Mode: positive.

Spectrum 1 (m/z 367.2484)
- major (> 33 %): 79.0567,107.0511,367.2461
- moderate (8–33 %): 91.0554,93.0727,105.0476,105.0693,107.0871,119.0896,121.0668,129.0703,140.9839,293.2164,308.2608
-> Composition C21H35O5+; not identified further. RT = 194 s.
Assigned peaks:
- 79.0567 = C6H7+
- 91.0554 = C7H7+
- 93.0727 = C7H9+
- 105.0693 = C8H9+
- 107.0511 = C7H7O+
- 107.0871 = C8H11+
- 121.0668 = C8H9O+
- 129.0703 = C10H9+
- 293.2164 = C18H29O3+ (C3H6O2 lost)

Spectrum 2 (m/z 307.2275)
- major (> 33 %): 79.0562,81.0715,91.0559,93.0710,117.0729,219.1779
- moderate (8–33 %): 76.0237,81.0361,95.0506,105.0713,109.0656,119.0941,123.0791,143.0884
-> Composition C19H31O3+; not identified further. RT = 230 s.
Assigned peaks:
- 79.0562 = C6H7+
- 81.0361 = C5H5O+
- 81.0715 = C6H9+
- 91.0559 = C7H7+
- 93.0710 = C7H9+
- 95.0506 = C6H7O+
- 105.0713 = C8H9+
- 109.0656 = C7H9O+
- 117.0729 = C9H9+
- 143.0884 = C11H11+
- 219.1779 = C15H23O+ (C4H8O2 lost)

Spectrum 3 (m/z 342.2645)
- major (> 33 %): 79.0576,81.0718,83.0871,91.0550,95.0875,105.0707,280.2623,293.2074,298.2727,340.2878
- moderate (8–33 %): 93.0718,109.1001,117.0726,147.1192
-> Composition C19H36NO4+; not identified further. RT = 231 s.
Assigned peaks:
- 81.0718 = C6H9+
- 83.0871 = C6H11+
- 91.0550 = C7H7+
- 93.0718 = C7H9+
- 95.0875 = C7H11+
- 105.0707 = C8H9+
- 117.0726 = C9H9+
- 147.1192 = C11H15+

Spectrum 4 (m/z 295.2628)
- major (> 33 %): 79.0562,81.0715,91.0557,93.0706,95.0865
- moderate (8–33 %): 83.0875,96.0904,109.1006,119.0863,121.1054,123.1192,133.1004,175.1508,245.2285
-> Composition C19H35O2+; not identified further. RT = 271 s.
Assigned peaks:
- 79.0562 = C6H7+
- 81.0715 = C6H9+
- 83.0875 = C6H11+
- 91.0557 = C7H7+
- 93.0706 = C7H9+
- 95.0865 = C7H11+
- 109.1006 = C8H13+
- 119.0863 = C9H11+
- 123.1192 = C9H15+
- 245.2285 = C18H29+ (CH6O2 lost)

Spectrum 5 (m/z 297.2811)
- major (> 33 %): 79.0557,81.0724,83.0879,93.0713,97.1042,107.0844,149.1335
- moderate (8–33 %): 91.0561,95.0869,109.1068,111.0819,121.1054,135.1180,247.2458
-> Composition C19H37O2+; not identified further. RT = 280 s.
Assigned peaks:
- 79.0557 = C6H7+
- 81.0724 = C6H9+
- 83.0879 = C6H11+
- 91.0561 = C7H7+
- 93.0713 = C7H9+
- 95.0869 = C7H11+
- 111.0819 = C7H11O+
- 135.1180 = C10H15+
- 149.1335 = C11H17+
- 247.2458 = C18H31+ (CH6O2 lost)

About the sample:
Source: Mus musculus
MS platform: maXis
Sample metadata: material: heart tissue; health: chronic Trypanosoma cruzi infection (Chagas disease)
Title: Heart sections from Trypanosoma cruzi-infected mice
Keywords: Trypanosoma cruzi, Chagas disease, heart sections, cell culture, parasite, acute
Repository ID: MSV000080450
